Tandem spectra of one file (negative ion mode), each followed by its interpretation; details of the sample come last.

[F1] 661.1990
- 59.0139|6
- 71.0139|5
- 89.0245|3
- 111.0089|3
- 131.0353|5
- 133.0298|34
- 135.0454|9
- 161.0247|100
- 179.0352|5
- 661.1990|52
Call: Likely formula C28H38O18 ([M-H]-, ion C28H37O18-). Collision energy 27.5.
Fragment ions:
- 59.0139 = C2H3O2-
- 71.0139 = C3H3O2-
- 131.0353 = C5H7O4-
- 133.0298 = C8H5O2-
- 135.0454 = C8H7O2-
- 161.0247 = C9H5O3-
- 179.0352 = C9H7O4-
- 661.1990 = C28H37O18- (precursor)

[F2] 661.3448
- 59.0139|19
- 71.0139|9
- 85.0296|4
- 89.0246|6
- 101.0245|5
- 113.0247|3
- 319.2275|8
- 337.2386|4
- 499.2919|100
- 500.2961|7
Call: Likely formula C32H54O14 ([M-H]-, ion C32H53O14-). Likely class: Prenol lipids. Collision energy 27.5.
Fragment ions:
- 59.0139 = C2H3O2-
- 71.0139 = C3H3O2-
- 89.0246 = C3H5O3-
- 101.0245 = C4H5O3-
- 319.2275 = C20H31O3-
- 499.2919 = C26H43O9-

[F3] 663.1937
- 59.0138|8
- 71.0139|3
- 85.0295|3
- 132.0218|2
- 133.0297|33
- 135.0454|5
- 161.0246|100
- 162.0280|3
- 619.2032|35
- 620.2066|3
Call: Likely formula C31H36O16 ([M-H]-, ion C31H35O16-). Likely class: Cinnamic acids and derivatives. Collision energy 27.5.
Fragment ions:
- 59.0138 = C2H3O2-
- 133.0297 = C8H5O2-
- 135.0454 = C8H7O2-
- 161.0246 = C9H5O3-
- 619.2032 = C30H35O14- (loss of CO2)

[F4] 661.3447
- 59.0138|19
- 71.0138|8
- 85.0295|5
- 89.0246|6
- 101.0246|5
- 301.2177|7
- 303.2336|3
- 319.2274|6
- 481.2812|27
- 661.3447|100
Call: The ion is C32H53O14-. Collision energy 27.5.
Fragment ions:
- 59.0138 = C2H3O2-
- 71.0138 = C3H3O2-
- 85.0295 = C4H5O2-
- 89.0246 = C3H5O3-
- 101.0246 = C4H5O3-
- 301.2177 = C20H29O2-
- 303.2336 = C20H31O2-
- 319.2274 = C20H31O3-
- 481.2812 = C26H41O8-
- 661.3447 = C32H53O14- (precursor)

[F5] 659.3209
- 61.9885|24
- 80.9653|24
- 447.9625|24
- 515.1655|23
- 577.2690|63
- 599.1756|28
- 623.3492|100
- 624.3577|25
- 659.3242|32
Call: Not annotated. Collision energy 27.5.

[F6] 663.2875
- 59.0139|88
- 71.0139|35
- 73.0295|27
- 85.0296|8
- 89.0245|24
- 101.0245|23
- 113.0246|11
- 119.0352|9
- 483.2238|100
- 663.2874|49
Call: Ion formula probably C30H47O16-. Collision energy 27.5.
Fragment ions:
- 59.0139 = C2H3O2-
- 71.0139 = C3H3O2-
- 73.0295 = C3H5O2-
- 85.0296 = C4H5O2-
- 89.0245 = C3H5O3-
- 101.0245 = C4H5O3-
- 113.0246 = C5H5O3-
- 119.0352 = C4H7O4-
- 483.2238 = C24H35O10-
- 663.2874 = C30H47O16- (precursor)

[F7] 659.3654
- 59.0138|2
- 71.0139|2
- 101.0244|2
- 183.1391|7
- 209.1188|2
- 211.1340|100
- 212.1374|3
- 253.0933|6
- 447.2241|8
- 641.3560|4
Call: The ion is C33H55O13-. Collision energy 27.5.
Fragment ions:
- 183.1391 = C11H19O2-
- 211.1340 = C12H19O3-
- 253.0933 = C9H17O8-
- 447.2241 = C21H35O10-
- 641.3560 = C33H53O12- (loss of H2O)

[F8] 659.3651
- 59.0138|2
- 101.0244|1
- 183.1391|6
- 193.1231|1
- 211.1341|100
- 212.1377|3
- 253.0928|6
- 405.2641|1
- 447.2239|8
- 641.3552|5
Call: The ion is C33H55O13-. Collision energy 27.5.
Fragment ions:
- 183.1391 = C11H19O2-
- 211.1341 = C12H19O3-
- 253.0928 = C9H17O8-
- 447.2239 = C21H35O10-
- 641.3552 = C33H53O12- (loss of H2O)

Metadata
Species named by the depositors: Leonurus japonicus
Acquired on: Q Exactive
Title: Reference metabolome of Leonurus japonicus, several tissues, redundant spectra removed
